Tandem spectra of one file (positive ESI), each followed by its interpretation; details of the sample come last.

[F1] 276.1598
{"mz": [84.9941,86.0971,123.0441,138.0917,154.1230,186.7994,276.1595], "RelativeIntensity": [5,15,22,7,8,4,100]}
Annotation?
Likely formula C16H21NO3 ([M+H]+, ion C16H22NO3+). Estimated probability 0.92. RT 212 s.
Peaks:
86.0971 C5H12N+ (loss of C11H10O3)
123.0441 C7H7O2+ (loss of C9H15NO)
138.0917 C8H12NO+ (loss of C8H10O2)
154.1230 C9H16NO+ (loss of C7H6O2)
276.1595 precursor
Possible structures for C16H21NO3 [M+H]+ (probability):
18% O=C(C=CCCc1ccc(O)c(O)c1)N1CCCCC1 (in silico)
82% something else

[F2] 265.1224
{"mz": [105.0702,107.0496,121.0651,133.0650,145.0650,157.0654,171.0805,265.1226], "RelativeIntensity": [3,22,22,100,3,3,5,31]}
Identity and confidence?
The ion is C18H17O2+. Estimated probability 1.00. RT 207 s.
Peaks:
107.0496 C7H7O+ (loss of C11H10O)
121.0651 C8H9O+ (loss of C10H8O)
133.0650 C9H9O+ (loss of C9H8O)
171.0805 C12H11O+ (loss of C6H6O)
265.1226 precursor

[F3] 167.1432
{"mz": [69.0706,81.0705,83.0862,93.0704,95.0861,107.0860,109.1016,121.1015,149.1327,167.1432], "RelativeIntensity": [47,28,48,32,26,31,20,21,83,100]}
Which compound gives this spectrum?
The ion is C11H19O+. Estimated probability 1.00. RT 230 s.
Peaks:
69.0706 C5H9+ (loss of C6H10O)
81.0705 C6H9+ (loss of C5H10O)
83.0862 C6H11+ (loss of C5H8O)
93.0704 C7H9+ (loss of C4H10O)
95.0861 C7H11+ (loss of C4H8O)
107.0860 C8H11+ (loss of C3H8O)
109.1016 C8H13+ (loss of C3H6O)
121.1015 C9H13+ (loss of C2H6O)
149.1327 C11H17+ (loss of H2O)
167.1432 precursor

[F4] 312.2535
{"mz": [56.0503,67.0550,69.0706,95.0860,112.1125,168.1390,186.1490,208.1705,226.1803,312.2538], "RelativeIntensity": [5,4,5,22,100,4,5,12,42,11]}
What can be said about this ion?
The ion is C18H34NO3+. Estimated probability 0.99. RT 220 s.
Peaks:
56.0503 C3H6N+
69.0706 C5H9+
95.0860 C7H11+
112.1125 C7H14N+
186.1490 C10H20NO2+ (loss of C8H14O)
208.1705 C13H22NO+ (loss of C5H12O2)
226.1803 C13H24NO2+ (loss of C5H10O)
312.2538 precursor

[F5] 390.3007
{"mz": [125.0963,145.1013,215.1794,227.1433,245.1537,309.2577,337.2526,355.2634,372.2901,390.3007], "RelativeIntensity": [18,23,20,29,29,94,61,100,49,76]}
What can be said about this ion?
The ion is C24H40NO3+. Likely class: Steroids and steroid derivatives. Estimated probability 0.98. RT 220 s.
Peaks:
125.0963 C8H13O+
145.1013 C11H13+
215.1794 C16H23+ (loss of C8H17NO3)
245.1537 C16H21O2+ (loss of C8H19NO)
309.2577 C23H33+ (loss of CH7NO3)
337.2526 C24H33O+ (loss of 2 H2O + NH3)
355.2634 C24H35O2+ (loss of H2O + NH3)
372.2901 C24H38NO2+ (loss of H2O)
390.3007 precursor

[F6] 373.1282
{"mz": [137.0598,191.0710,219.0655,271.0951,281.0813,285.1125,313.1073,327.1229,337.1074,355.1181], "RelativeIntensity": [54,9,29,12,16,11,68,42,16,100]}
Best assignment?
The ion is C20H21O7+. Estimated probability 0.98. RT 191 s.
Peaks:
137.0598 C8H9O2+
191.0710 C11H11O3+ (loss of C9H10O4)
219.0655 C12H11O4+ (loss of C8H10O3)
281.0813 C17H13O4+ (loss of C3H8O3)
285.1125 C17H17O4+ (loss of C3H4O3)
313.1073 C18H17O5+ (loss of C2H4O2)
327.1229 C19H19O5+ (loss of CH2O2)
337.1074 C20H17O5+ (loss of 2 H2O)
355.1181 C20H19O6+ (loss of H2O)

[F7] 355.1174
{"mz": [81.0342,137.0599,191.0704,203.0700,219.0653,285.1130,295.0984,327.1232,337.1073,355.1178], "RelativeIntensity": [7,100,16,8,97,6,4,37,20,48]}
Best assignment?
The ion is C20H19O6+. Estimated probability 0.99. RT 189 s.
Peaks:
81.0342 C5H5O+
137.0599 C8H9O2+
191.0704 C11H11O3+ (loss of C9H8O3)
203.0700 C12H11O3+ (loss of C8H8O3)
219.0653 C12H11O4+ (loss of C8H8O2)
285.1130 C17H17O4+ (loss of C3H2O2)
295.0984 C18H15O4+ (loss of C2H4O2)
327.1232 C19H19O5+ (loss of CO)
337.1073 C20H17O5+ (loss of H2O)
355.1178 precursor

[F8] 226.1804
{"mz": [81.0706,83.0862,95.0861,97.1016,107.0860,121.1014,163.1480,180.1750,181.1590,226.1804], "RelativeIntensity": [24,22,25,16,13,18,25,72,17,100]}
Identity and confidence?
The ion is C13H24NO2+. Estimated probability 1.00. RT 227 s.
Peaks:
81.0706 C6H9+ (loss of C7H15NO2)
83.0862 C6H11+ (loss of C7H13NO2)
95.0861 C7H11+ (loss of C6H13NO2)
97.1016 C7H13+ (loss of C6H11NO2)
107.0860 C8H11+ (loss of C5H13NO2)
121.1014 C9H13+ (loss of C4H11NO2)
163.1480 C12H19+ (loss of CH5NO2)
180.1750 C12H22N+ (loss of CH2O2)
181.1590 C12H21O+ (loss of CH3NO)
226.1804 precursor
Possible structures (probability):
9% 13-amino-13-oxotridecanoic acid, NC(=O)CCCCCCCCCCCC(=O)O as [M+H-H2O]+ (in silico)
3% azacyclotetradecane-2,14-dione, O=C1CCCCCCCCCCCC(=O)N1 as [M+H]+
3% 12-(methylamino)-12-oxododecanoic acid, CNC(=O)CCCCCCCCCCC(=O)O as [M+H-H2O]+
85% something else

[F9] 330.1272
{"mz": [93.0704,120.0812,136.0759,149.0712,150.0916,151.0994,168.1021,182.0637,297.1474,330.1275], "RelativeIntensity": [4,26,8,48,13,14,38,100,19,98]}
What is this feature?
Neutral formula C17H19N3O2S ([M+H]+); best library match Ufiprazole, SMILES COc1ccc2nc(SCc3ncc(C)c(OC)c3C)[nH]c2c1. Compound class: Benzimidazoles. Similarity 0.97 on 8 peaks. RT 188 s.
Peaks:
120.0812 C8H10N+
136.0759 C8H10NO+ (piece *c1ncc(C)c(OC)c1C)
149.0712 C8H9N2O+ (piece *c1nc2ccc(OC)cc2[nH]1)
150.0916 C9H12NO+ (piece *Cc1ncc(C)c(OC)c1C)
151.0994 C9H13NO+•
168.1021 C9H14NO2+ (loss of C8H6N2S)
182.0637 C9H12NOS+ (piece *SCc1ncc(C)c(OC)c1C)
297.1474 C17H19N3O2+•
330.1275 precursor

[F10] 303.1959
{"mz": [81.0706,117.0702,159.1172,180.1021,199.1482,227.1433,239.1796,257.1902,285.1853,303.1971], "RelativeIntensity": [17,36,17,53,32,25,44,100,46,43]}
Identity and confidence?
The ion is C19H27O3+. Estimated probability 1.00. RT 210 s.
Peaks:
81.0706 C6H9+
117.0702 C9H9+ (loss of C10H18O3)
159.1172 C12H15+ (loss of C7H12O3)
199.1482 C15H19+ (loss of C4H8O3)
227.1433 C16H19O+ (loss of C3H8O2)
239.1796 C18H23+ (loss of CH2O2 + H2O)
257.1902 C18H25O+ (loss of CH2O2)
285.1853 C19H25O2+ (loss of H2O)
303.1971 precursor

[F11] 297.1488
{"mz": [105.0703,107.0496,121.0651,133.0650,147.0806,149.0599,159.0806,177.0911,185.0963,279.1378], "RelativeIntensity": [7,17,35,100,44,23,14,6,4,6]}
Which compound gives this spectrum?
The ion is C19H21O3+. Estimated probability 1.00. RT 218 s.
Peaks:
105.0703 C8H9+ (loss of C11H12O3)
107.0496 C7H7O+ (loss of C12H14O2)
121.0651 C8H9O+ (loss of C11H12O2)
133.0650 C9H9O+ (loss of C10H12O2)
147.0806 C10H11O+ (loss of C9H10O2)
149.0599 C9H9O2+ (loss of C10H12O)
159.0806 C11H11O+ (loss of C8H10O2)
177.0911 C11H13O2+ (loss of C8H8O)
185.0963 C13H13O+ (loss of C6H8O2)
279.1378 C19H19O2+ (loss of H2O)

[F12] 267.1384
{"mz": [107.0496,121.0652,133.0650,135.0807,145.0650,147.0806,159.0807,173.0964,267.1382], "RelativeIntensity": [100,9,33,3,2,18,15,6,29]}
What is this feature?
The ion is C18H19O2+. Estimated probability 1.00. RT 196 s.
Peaks:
107.0496 C7H7O+ (loss of C11H12O)
121.0652 C8H9O+ (loss of C10H10O)
133.0650 C9H9O+ (loss of C9H10O)
147.0806 C10H11O+ (loss of C8H8O)
159.0807 C11H11O+ (loss of C7H8O)
173.0964 C12H13O+ (loss of C6H6O)
267.1382 precursor

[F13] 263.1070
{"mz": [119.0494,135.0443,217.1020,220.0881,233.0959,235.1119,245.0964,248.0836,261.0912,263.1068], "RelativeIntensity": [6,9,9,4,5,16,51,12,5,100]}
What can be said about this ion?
The ion is C18H15O2+. Estimated probability 1.00. RT 223 s.
Peaks:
119.0494 C8H7O+ (loss of C10H8O)
135.0443 C8H7O2+ (loss of C10H8)
217.1020 C17H13+ (loss of CH2O2)
233.0959 C17H13O+ (loss of CH2O)
235.1119 C17H15O+ (loss of CO)
245.0964 C18H13O+ (loss of H2O)
248.0836 C17H12O2+•
263.1068 precursor

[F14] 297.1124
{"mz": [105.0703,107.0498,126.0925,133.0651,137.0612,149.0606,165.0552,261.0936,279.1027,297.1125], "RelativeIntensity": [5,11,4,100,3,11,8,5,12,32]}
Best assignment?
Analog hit: Enterolactone | O=C1OCC(Cc2cccc(O)c2)C1Cc1cccc(O)c1 | [M+H-H2O]+ | delta +15.9949 | +O. 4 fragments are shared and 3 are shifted. Ion formula C18H17O4+. Probably an extra oxygen (hydroxylated or oxidized form); the site is not known. Treat the relationship as a lead only. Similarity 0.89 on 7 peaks. RT 194 s.
Peaks:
105.0703 C8H9+ (loss of C10H8O4)
107.0498 C7H7O+ (loss of C11H10O3)
133.0651 C9H9O+ (loss of C9H8O3)
149.0606 C9H9O2+ (loss of C9H8O2)
165.0552 C9H9O3+ (loss of C9H8O)
279.1027 C18H15O3+ (loss of H2O)
297.1125 precursor

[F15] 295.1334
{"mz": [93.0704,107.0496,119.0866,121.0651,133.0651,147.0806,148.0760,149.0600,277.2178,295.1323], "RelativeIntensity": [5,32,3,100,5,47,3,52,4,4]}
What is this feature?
The ion is C19H19O3+. Estimated probability 0.94. RT 233 s.
Peaks:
93.0704 C7H9+
107.0496 C7H7O+ (loss of C12H12O2)
121.0651 C8H9O+ (loss of C11H10O2)
133.0651 C9H9O+ (loss of C10H10O2)
147.0806 C10H11O+ (loss of C9H8O2)
149.0600 C9H9O2+ (loss of C10H10O)
295.1323 precursor

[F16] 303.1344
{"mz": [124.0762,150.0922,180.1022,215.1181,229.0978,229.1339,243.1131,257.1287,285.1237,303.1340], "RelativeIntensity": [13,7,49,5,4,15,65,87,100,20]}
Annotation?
The ion is C16H19N2O4+. Estimated probability 0.99. RT 193 s.
Peaks:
124.0762 C7H10NO+ (loss of C9H9NO3)
150.0922 C9H12NO+ (loss of C7H7NO3)
180.1022 C10H14NO2+ (loss of C6H5NO2)
215.1181 C13H15N2O+ (loss of C3H4O3)
229.0978 C13H13N2O2+ (loss of C3H6O2)
229.1339 C14H17N2O+ (loss of C2H2O3)
243.1131 C14H15N2O2+ (loss of C2H4O2)
257.1287 C15H17N2O2+ (loss of CH2O2)
285.1237 C16H17N2O3+ (loss of H2O)
303.1340 precursor

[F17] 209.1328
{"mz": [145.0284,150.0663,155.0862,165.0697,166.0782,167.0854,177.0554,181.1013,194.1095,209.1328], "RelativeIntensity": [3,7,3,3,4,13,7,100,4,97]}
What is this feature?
The ion is C16H17+. Estimated probability 0.99. RT 219 s.
Peaks:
167.0854 C13H11+ (loss of C3H6)
181.1013 C14H13+ (loss of C2H4)
209.1328 precursor

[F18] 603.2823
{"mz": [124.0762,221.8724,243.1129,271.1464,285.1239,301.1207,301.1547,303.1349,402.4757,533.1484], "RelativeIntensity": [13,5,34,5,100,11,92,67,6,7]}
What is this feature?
Likely formula C33H38N4O7 ([M+H]+, ion C33H39N4O7+). Likely class: Tetrapyrroles and derivatives. Estimated probability 0.94. RT 222 s.
Peaks:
124.0762 C7H10NO+
243.1129 C14H15N2O2+
285.1239 C16H17N2O3+
301.1207 C19H15N3O+•
301.1547 C17H21N2O3+
303.1349 C16H19N2O4+
Possible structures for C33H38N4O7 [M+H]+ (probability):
24% CCC1=C(C)C(=CC2=NC(=Cc3[nH]c(C=C4NC(=O)C(C)=C4CCO)c(C)c3CCC(=O)O)C(CCC(=O)O)=C2C)NC1=O
76% something else

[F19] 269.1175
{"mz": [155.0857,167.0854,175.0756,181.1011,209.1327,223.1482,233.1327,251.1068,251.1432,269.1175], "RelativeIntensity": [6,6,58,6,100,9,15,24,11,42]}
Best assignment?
The ion is C17H17O3+. Estimated probability 1.00. RT 217 s.
Peaks:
155.0857 C12H11+ (loss of C5H6O3)
167.0854 C13H11+ (loss of C4H6O3)
175.0756 C11H11O2+ (loss of C6H6O)
181.1011 C14H13+ (loss of C3H4O3)
251.1068 C17H15O2+ (loss of H2O)
269.1175 precursor

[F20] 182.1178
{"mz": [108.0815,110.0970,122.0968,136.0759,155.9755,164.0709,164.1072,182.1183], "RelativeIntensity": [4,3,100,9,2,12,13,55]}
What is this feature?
The ion is C10H16NO2+. Estimated probability 1.00. RT 217 s.
Peaks:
122.0968 C8H12N+ (loss of C2H4O2)
136.0759 C8H10NO+ (loss of C2H6O)
164.1072 C10H14NO+ (loss of H2O)
182.1183 precursor

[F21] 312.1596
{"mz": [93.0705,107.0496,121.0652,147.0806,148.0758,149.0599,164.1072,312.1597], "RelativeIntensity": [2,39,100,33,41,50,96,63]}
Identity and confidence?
The ion is C19H22NO3+. Estimated probability 0.99. RT 231 s.
Peaks:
107.0496 C7H7O+
121.0652 C8H9O+ (loss of C11H13NO2)
147.0806 C10H11O+ (loss of C9H11NO2)
148.0758 C9H10NO+ (loss of C10H12O2)
149.0599 C9H9O2+ (loss of C10H13NO)
164.1072 C10H14NO+ (loss of C9H8O2)
312.1597 precursor

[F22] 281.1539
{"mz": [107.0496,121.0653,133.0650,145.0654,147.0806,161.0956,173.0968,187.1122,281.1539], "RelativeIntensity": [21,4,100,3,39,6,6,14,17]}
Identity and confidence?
The ion is C19H21O2+. Estimated probability 1.00. RT 210 s.
Peaks:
107.0496 C7H7O+ (loss of C12H14O)
121.0653 C8H9O+ (loss of C11H12O)
133.0650 C9H9O+ (loss of C10H12O)
147.0806 C10H11O+ (loss of C9H10O)
173.0968 C12H13O+ (loss of C7H8O)
187.1122 C13H15O+ (loss of C6H6O)
281.1539 precursor

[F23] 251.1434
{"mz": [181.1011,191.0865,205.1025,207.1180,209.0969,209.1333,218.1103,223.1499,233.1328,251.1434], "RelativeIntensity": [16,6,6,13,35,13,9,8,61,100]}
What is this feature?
The ion is C18H19O+. Possibly formed in the source. Estimated probability 0.99. RT 218 s.
Peaks:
181.1011 C14H13+ (loss of C4H6O)
191.0865 C15H11+ (loss of C3H8O)
205.1025 C16H13+ (loss of C2H6O)
207.1180 C16H15+ (loss of C2H4O)
209.0969 C15H13O+ (loss of C3H6)
209.1333 C16H17+ (loss of C2H2O)
218.1103 C17H14+•
233.1328 C18H17+ (loss of H2O)
251.1434 precursor

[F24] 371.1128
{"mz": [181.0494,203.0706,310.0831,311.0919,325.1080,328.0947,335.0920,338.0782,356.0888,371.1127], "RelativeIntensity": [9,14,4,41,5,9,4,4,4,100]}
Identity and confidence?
The ion is C20H19O7+. Estimated probability 0.99. RT 202 s.
Peaks:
181.0494 C9H9O4+ (loss of C11H10O3)
203.0706 C12H11O3+ (loss of C8H8O4)
311.0919 C18H15O5+ (loss of C2H4O2)
325.1080 C19H17O5+ (loss of CH2O2)
328.0947 C18H16O6+•
335.0920 C20H15O5+ (loss of 2 H2O)
371.1127 precursor

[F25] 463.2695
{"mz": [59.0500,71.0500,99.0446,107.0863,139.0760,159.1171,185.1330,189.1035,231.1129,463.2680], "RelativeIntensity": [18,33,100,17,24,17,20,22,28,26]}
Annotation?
The ion is C26H39O7+. Estimated probability 1.00. RT 213 s.
Peaks:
59.0500 C3H7O+
71.0500 C4H7O+
99.0446 C5H7O2+
107.0863 C8H11+
139.0760 C8H11O2+
159.1171 C12H15+
185.1330 C14H17+
463.2680 precursor

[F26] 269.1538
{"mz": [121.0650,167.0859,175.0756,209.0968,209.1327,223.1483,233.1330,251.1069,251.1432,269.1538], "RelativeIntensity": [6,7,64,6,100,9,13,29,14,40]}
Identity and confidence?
The ion is C18H21O2+. Estimated probability 0.99. RT 218 s.
Peaks:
121.0650 C8H9O+ (loss of C10H12O)
167.0859 C13H11+ (loss of C5H10O2)
175.0756 C11H11O2+ (loss of C7H10)
209.0968 C15H13O+ (loss of C3H8O)
209.1327 C16H17+ (loss of C2H4O2)
223.1483 C17H19+ (loss of CH2O2)
233.1330 C18H17+ (loss of 2 H2O)
251.1432 C18H19O+ (loss of H2O)
269.1538 precursor

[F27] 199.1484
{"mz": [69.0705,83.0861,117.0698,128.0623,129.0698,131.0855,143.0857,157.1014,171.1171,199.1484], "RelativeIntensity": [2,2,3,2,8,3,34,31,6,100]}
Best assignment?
The ion is C15H19+. Possibly formed in the source. Estimated probability 1.00. RT 222 s.
Peaks:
69.0705 C5H9+ (loss of C10H10)
83.0861 C6H11+ (loss of C9H8)
117.0698 C9H9+ (loss of C6H10)
129.0698 C10H9+ (loss of C5H10)
131.0855 C10H11+ (loss of C5H8)
143.0857 C11H11+ (loss of C4H8)
157.1014 C12H13+ (loss of C3H6)
171.1171 C13H15+ (loss of C2H4)
199.1484 precursor

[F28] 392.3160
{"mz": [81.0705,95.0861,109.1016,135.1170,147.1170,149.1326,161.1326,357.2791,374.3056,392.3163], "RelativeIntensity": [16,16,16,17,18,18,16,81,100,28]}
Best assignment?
The ion is C24H42NO3+. Likely class: Steroids and steroid derivatives. Estimated probability 1.00. RT 236 s.
Peaks:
81.0705 C6H9+
95.0861 C7H11+
109.1016 C8H13+
135.1170 C10H15+
147.1170 C11H15+
149.1326 C11H17+
161.1326 C12H17+
357.2791 C24H37O2+ (loss of H2O + NH3)
374.3056 C24H40NO2+ (loss of H2O)
392.3163 precursor

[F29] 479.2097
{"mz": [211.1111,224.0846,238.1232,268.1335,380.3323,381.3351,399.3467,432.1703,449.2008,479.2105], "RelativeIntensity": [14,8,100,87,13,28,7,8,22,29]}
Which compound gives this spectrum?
Likely formula C28H31ClN2O3 ([M+H]+, ion C28H32ClN2O3+). Likely class: Benzene and substituted derivatives. Estimated probability 0.93. RT 219 s.
Peaks:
211.1111 C9H20ClO3+
224.0846 C12H15ClNO+
238.1232 C16H16NO+
268.1335 C17H18NO2+
449.2008 C27H30ClN2O2+ (loss of CH2O)
479.2105 precursor

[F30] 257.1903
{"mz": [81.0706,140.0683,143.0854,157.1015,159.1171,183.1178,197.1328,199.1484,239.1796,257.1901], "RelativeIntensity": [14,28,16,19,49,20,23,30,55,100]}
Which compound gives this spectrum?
The ion is C18H25O+. Estimated probability 1.00. RT 212 s.
Peaks:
81.0706 C6H9+ (loss of C12H16O)
143.0854 C11H11+ (loss of C7H14O)
157.1015 C12H13+ (loss of C6H12O)
159.1171 C12H15+ (loss of C6H10O)
183.1178 C14H15+ (loss of C4H10O)
197.1328 C15H17+ (loss of C3H8O)
199.1484 C15H19+ (loss of C3H6O)
239.1796 C18H23+ (loss of H2O)
257.1901 precursor

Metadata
Organism or sample type: Homo sapiens
MS platform: Q Exactive
Material: feces
Treatment: anti-inflammatory diet
Time: visit T3
Extract: methanol-water (1:1)
Clinical group: rheumatoid arthritis
Method: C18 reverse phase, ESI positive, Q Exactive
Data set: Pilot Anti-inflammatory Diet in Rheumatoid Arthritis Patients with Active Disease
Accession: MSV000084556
